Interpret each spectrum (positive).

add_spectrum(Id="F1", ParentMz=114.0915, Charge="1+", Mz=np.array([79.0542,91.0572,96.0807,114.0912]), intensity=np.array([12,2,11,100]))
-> C6H12NO+; most likely C6H11NO as [M+H]+. No structure assigned. Retention time: 16 s.
Structure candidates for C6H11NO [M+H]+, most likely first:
  1-amino-3-cycloprop-2-en-1-ylpropan-2-ol, NCC(O)CC1C=C1 (7%)
  6-aminobicyclo[3.1.0]hexan-2-ol, NC1C2CCC(O)C12 (5%)
  not listed (88%)
Annotated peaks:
  79.0542: C6H7+ (H2O + NH3 lost)
  96.0807: C6H10N+ (H2O lost)
  114.0912: C6H12NO+ precursor

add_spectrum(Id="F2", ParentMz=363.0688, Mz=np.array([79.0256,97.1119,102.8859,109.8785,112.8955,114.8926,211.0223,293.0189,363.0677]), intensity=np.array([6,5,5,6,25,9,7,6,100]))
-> Unknown. Retention time: 45 s.

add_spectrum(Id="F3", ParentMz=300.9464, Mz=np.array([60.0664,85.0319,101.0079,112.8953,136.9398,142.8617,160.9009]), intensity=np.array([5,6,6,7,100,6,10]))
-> No confident match or formula. Retention time: 64 s.

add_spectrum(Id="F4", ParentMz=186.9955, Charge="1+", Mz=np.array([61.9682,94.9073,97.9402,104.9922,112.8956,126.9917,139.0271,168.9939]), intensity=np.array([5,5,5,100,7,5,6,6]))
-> No annotation. Retention time: 67 s.

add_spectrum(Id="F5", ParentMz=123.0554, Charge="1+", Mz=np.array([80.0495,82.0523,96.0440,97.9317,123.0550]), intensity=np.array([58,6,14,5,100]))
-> C6H7N2O+; most likely C6H6N2O as [M+H]+. No structure assigned. Retention time: 76 s.
Structure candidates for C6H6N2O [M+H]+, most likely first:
  Nicotinamide, NC(=O)c1cccnc1 (30%)
  Isonicotinamide, NC(=O)c1ccncc1 (30%)
  not listed (40%)
Annotated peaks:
  80.0495: C5H6N+ (HNCO lost)
  96.0440: C5H6NO+ (HCN lost)
  123.0550: C6H7N2O+ precursor

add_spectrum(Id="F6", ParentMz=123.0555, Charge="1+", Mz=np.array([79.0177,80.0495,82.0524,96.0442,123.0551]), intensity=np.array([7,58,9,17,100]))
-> C6H7N2O+; most likely C6H6N2O as [M+H]+. No structure assigned. Retention time: 81 s.
Structure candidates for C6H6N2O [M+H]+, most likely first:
  Nicotinamide, NC(=O)c1cccnc1 (30%)
  Isonicotinamide, NC(=O)c1ccncc1 (30%)
  not listed (40%)
Annotated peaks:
  79.0177: C5H3O+ (CH4N2 lost)
  80.0495: C5H6N+ (HNCO lost)
  96.0442: C5H6NO+ (HCN lost)
  123.0551: C6H7N2O+ precursor

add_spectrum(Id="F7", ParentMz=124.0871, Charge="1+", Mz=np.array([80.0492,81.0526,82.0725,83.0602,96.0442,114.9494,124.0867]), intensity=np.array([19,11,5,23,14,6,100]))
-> Composition C6H10N3+; not identified further. Retention time: 93 s.
Annotated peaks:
  80.0492: C5H6N+ (CH4N2 lost)
  83.0602: C4H7N2+ (C2H3N lost)
  124.0867: C6H10N3+ precursor

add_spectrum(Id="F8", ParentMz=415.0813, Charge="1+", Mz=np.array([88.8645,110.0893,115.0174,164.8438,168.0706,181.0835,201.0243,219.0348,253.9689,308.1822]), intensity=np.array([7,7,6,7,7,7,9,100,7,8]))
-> Unassigned. Retention time: 94 s.

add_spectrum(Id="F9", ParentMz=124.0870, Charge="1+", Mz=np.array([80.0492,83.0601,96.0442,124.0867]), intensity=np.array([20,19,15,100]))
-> Composition C6H10N3+; not identified further. Retention time: 108 s.
Annotated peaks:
  80.0492: C5H6N+ (CH4N2 lost)
  83.0601: C4H7N2+ (C2H3N lost)
  124.0867: C6H10N3+ precursor

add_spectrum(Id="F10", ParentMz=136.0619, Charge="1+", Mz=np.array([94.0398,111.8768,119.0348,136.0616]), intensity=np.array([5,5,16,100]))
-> Composition C5H6N5+; not identified further. Retention time: 109 s.
Annotated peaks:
  94.0398: C4H4N3+ (CH2N2 lost)
  119.0348: C5H3N4+ (NH3 lost)
  136.0616: C5H6N5+ precursor

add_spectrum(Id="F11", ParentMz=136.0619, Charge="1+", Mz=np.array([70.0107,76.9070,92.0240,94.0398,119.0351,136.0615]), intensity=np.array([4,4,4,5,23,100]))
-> Composition C5H6N5+; not identified further. Retention time: 125 s.
Annotated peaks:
  92.0240: C4H2N3+ (CH4N2 lost)
  94.0398: C4H4N3+ (CH2N2 lost)
  119.0351: C5H3N4+ (NH3 lost)
  136.0615: C5H6N5+ precursor

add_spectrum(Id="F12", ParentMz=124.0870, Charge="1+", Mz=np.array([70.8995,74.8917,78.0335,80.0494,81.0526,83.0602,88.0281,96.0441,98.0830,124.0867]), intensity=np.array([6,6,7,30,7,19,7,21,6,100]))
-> Composition C6H10N3+; not identified further. Retention time: 129 s.
Annotated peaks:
  78.0335: C5H4N+ (CH6N2 lost)
  80.0494: C5H6N+ (CH4N2 lost)
  83.0602: C4H7N2+ (C2H3N lost)
  124.0867: C6H10N3+ precursor

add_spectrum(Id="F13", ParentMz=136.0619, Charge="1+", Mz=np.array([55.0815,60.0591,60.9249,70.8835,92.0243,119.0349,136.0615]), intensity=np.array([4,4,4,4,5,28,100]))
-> Composition C5H6N5+; not identified further. Retention time: 130 s.
Annotated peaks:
  92.0243: C4H2N3+ (CH4N2 lost)
  119.0349: C5H3N4+ (NH3 lost)
  136.0615: C5H6N5+ precursor

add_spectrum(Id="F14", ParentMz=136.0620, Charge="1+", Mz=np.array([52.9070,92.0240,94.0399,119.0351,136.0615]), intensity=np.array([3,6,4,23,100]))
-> Composition C5H6N5+; not identified further. Retention time: 146 s.
Annotated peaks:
  92.0240: C4H2N3+ (CH4N2 lost)
  94.0399: C4H4N3+ (CH2N2 lost)
  119.0351: C5H3N4+ (NH3 lost)
  136.0615: C5H6N5+ precursor

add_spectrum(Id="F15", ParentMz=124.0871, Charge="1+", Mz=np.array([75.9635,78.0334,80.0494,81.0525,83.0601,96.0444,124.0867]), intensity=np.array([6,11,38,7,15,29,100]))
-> Composition C6H10N3+; not identified further. Retention time: 146 s.
Annotated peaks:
  78.0334: C5H4N+ (CH6N2 lost)
  80.0494: C5H6N+ (CH4N2 lost)
  83.0601: C4H7N2+ (C2H3N lost)
  124.0867: C6H10N3+ precursor

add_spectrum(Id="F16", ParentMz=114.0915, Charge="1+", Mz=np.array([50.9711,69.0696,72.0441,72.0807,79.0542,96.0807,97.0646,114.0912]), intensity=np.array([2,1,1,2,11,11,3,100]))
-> Composition C6H12NO+; not identified further. Retention time: 151 s.
Annotated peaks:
  69.0696: C5H9+ (CH3NO lost)
  72.0441: C3H6NO+ (C3H6 lost)
  72.0807: C4H10N+ (C2H2O lost)
  79.0542: C6H7+ (H2O + NH3 lost)
  96.0807: C6H10N+ (H2O lost)
  97.0646: C6H9O+ (NH3 lost)
  114.0912: C6H12NO+ precursor

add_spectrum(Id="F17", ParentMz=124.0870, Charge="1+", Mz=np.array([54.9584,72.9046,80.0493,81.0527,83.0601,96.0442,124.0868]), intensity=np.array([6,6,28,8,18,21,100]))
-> Composition C6H10N3+; not identified further. Retention time: 151 s.
Annotated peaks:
  80.0493: C5H6N+ (CH4N2 lost)
  83.0601: C4H7N2+ (C2H3N lost)
  124.0868: C6H10N3+ precursor

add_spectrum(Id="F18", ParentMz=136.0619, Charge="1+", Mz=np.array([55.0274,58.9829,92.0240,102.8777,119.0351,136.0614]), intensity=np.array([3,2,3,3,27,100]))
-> Composition C5H6N5+; not identified further. Likely class: Imidazopyrimidines. Retention time: 156 s.
Annotated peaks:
  92.0240: C4H2N3+ (CH4N2 lost)
  119.0351: C5H3N4+ (NH3 lost)
  136.0614: C5H6N5+ precursor

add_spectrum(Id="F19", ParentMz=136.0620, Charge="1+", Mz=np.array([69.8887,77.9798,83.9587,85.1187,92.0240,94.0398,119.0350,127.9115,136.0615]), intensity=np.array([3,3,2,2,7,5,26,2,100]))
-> Composition C5H6N5+; not identified further. Retention time: 162 s.
Annotated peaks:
  92.0240: C4H2N3+ (CH4N2 lost)
  94.0398: C4H4N3+ (CH2N2 lost)
  119.0350: C5H3N4+ (NH3 lost)
  136.0615: C5H6N5+ precursor

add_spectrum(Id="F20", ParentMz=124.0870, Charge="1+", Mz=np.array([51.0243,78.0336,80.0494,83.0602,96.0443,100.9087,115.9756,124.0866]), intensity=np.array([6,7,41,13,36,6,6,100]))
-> Composition C6H10N3+; not identified further. Retention time: 167 s.
Annotated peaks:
  78.0336: C5H4N+ (CH6N2 lost)
  80.0494: C5H6N+ (CH4N2 lost)
  83.0602: C4H7N2+ (C2H3N lost)
  124.0866: C6H10N3+ precursor

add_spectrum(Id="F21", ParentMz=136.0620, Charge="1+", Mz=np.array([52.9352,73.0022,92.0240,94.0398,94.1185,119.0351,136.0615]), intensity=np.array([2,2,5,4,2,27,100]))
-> Composition C5H6N5+; not identified further. Retention time: 172 s.
Annotated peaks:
  92.0240: C4H2N3+ (CH4N2 lost)
  94.0398: C4H4N3+ (CH2N2 lost)
  119.0351: C5H3N4+ (NH3 lost)
  136.0615: C5H6N5+ precursor

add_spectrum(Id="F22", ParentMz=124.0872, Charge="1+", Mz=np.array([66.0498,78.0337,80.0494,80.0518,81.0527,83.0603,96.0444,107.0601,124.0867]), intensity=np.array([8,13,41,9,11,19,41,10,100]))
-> Composition C6H10N3+; not identified further. Retention time: 172 s.
Annotated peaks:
  78.0337: C5H4N+ (CH6N2 lost)
  80.0494: C5H6N+ (CH4N2 lost)
  83.0603: C4H7N2+ (C2H3N lost)
  107.0601: C6H7N2+ (NH3 lost)
  124.0867: C6H10N3+ precursor

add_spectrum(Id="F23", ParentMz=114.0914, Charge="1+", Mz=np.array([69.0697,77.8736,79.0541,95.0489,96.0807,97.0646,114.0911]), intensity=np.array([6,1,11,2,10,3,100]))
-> Composition C6H12NO+; not identified further. Retention time: 182 s.
Annotated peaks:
  69.0697: C5H9+ (CH3NO lost)
  79.0541: C6H7+ (H2O + NH3 lost)
  96.0807: C6H10N+ (H2O lost)
  97.0646: C6H9O+ (NH3 lost)
  114.0911: C6H12NO+ precursor

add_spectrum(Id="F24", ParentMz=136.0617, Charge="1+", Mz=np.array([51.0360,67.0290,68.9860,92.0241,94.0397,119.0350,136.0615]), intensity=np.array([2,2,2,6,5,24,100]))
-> Composition C5H6N5+; not identified further. Likely class: Imidazopyrimidines. Retention time: 183 s.
Annotated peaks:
  67.0290: C3H3N2+ (C2H3N3 lost)
  92.0241: C4H2N3+ (CH4N2 lost)
  94.0397: C4H4N3+ (CH2N2 lost)
  119.0350: C5H3N4+ (NH3 lost)
  136.0615: C5H6N5+ precursor

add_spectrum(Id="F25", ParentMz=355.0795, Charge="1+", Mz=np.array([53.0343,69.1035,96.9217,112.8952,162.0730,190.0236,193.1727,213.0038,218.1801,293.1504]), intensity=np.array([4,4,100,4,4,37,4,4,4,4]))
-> Unassigned. Retention time: 183 s.

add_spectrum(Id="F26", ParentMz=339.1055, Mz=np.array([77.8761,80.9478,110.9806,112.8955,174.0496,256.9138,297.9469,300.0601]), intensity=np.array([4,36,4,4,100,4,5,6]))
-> Unassigned. Retention time: 185 s.

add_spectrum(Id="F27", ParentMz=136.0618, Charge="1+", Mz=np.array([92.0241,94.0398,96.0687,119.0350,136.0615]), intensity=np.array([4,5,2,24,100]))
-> Composition C5H6N5+; not identified further. Likely class: Imidazopyrimidines. Retention time: 188 s.
Annotated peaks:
  92.0241: C4H2N3+ (CH4N2 lost)
  94.0398: C4H4N3+ (CH2N2 lost)
  119.0350: C5H3N4+ (NH3 lost)
  136.0615: C5H6N5+ precursor

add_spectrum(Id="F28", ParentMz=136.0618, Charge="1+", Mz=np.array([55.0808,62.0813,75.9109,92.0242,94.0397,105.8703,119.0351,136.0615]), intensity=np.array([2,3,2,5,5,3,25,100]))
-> Composition C5H6N5+; not identified further. Retention time: 194 s.
Annotated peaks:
  92.0242: C4H2N3+ (CH4N2 lost)
  94.0397: C4H4N3+ (CH2N2 lost)
  119.0351: C5H3N4+ (NH3 lost)
  136.0615: C5H6N5+ precursor

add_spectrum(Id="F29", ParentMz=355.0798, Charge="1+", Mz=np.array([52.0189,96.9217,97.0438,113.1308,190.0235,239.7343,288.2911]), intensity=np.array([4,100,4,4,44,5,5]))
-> Unknown. Retention time: 200 s.

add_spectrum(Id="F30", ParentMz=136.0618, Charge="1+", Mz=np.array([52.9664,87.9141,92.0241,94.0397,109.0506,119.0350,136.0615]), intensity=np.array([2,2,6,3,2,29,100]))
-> Composition C5H6N5+; not identified further. Retention time: 210 s.
Annotated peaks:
  92.0241: C4H2N3+ (CH4N2 lost)
  94.0397: C4H4N3+ (CH2N2 lost)
  109.0506: C4H5N4+ (HCN lost)
  119.0350: C5H3N4+ (NH3 lost)
  136.0615: C5H6N5+ precursor

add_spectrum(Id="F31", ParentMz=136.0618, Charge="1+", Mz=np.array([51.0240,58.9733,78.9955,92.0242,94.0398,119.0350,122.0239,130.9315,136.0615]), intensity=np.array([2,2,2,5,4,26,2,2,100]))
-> Composition C5H6N5+; not identified further. Retention time: 229 s.
Annotated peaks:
  92.0242: C4H2N3+ (CH4N2 lost)
  94.0398: C4H4N3+ (CH2N2 lost)
  119.0350: C5H3N4+ (NH3 lost)
  136.0615: C5H6N5+ precursor

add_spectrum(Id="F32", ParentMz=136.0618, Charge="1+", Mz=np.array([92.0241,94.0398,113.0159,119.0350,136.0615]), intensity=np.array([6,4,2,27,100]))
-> Composition C5H6N5+; not identified further. Retention time: 234 s.
Annotated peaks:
  92.0241: C4H2N3+ (CH4N2 lost)
  94.0398: C4H4N3+ (CH2N2 lost)
  119.0350: C5H3N4+ (NH3 lost)
  136.0615: C5H6N5+ precursor

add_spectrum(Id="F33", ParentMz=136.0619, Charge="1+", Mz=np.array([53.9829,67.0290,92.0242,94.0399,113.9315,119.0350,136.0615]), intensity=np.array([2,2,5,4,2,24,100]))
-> Composition C5H6N5+; not identified further. Retention time: 255 s.
Annotated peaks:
  67.0290: C3H3N2+ (C2H3N3 lost)
  92.0242: C4H2N3+ (CH4N2 lost)
  94.0399: C4H4N3+ (CH2N2 lost)
  119.0350: C5H3N4+ (NH3 lost)
  136.0615: C5H6N5+ precursor

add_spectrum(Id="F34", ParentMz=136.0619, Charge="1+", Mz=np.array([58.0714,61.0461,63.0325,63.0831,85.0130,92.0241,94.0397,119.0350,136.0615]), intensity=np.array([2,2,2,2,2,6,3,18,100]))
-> Composition C5H6N5+; not identified further. Retention time: 260 s.
Annotated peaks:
  92.0241: C4H2N3+ (CH4N2 lost)
  94.0397: C4H4N3+ (CH2N2 lost)
  119.0350: C5H3N4+ (NH3 lost)
  136.0615: C5H6N5+ precursor

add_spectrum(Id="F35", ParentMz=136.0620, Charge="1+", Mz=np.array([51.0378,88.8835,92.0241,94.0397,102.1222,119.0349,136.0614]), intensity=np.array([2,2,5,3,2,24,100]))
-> Composition C5H6N5+; not identified further. Likely class: Imidazopyrimidines. Retention time: 265 s.
Annotated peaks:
  92.0241: C4H2N3+ (CH4N2 lost)
  94.0397: C4H4N3+ (CH2N2 lost)
  119.0349: C5H3N4+ (NH3 lost)
  136.0614: C5H6N5+ precursor

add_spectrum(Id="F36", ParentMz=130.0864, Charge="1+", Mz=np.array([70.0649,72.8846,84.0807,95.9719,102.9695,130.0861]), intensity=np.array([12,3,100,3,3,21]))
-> C6H12NO2+; most likely C6H11NO2 as [M+H]+. No structure assigned. Likely class: Carboxylic acids and derivatives. Retention time: 273 s.
Annotated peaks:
  70.0649: C4H8N+ (C2H4O2 lost)
  84.0807: C5H10N+ (CH2O2 lost)
  130.0861: C6H12NO2+ precursor

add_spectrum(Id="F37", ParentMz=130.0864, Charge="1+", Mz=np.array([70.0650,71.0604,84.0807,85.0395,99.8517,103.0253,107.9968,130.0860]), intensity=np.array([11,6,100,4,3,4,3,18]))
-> C6H12NO2+; most likely C6H11NO2 as [M+H]+. No structure assigned. Likely class: Carboxylic acids and derivatives. Retention time: 278 s.
Structure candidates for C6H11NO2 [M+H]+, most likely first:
  Pipecolic acid, O=C(O)C1CCCCN1 (24%)
  cycloleucine, NC1(C(=O)O)CCCC1 (4%)
  N-Methyl-L-proline, CN1CCCC1C(=O)O (4%)
  not listed (68%)
Annotated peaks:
  70.0650: C4H8N+ (C2H4O2 lost)
  84.0807: C5H10N+ (CH2O2 lost)
  130.0860: C6H12NO2+ precursor

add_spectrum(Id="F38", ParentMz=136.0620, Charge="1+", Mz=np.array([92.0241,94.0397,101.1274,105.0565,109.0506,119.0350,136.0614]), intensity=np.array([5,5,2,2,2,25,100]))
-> Composition C5H6N5+; not identified further. Retention time: 286 s.
Annotated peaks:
  92.0241: C4H2N3+ (CH4N2 lost)
  94.0397: C4H4N3+ (CH2N2 lost)
  109.0506: C4H5N4+ (HCN lost)
  119.0350: C5H3N4+ (NH3 lost)
  136.0614: C5H6N5+ precursor

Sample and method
Acquired on: Thermo Fusion
Material: metabolite standards
Method: positive ion mode
Run type: standard
Data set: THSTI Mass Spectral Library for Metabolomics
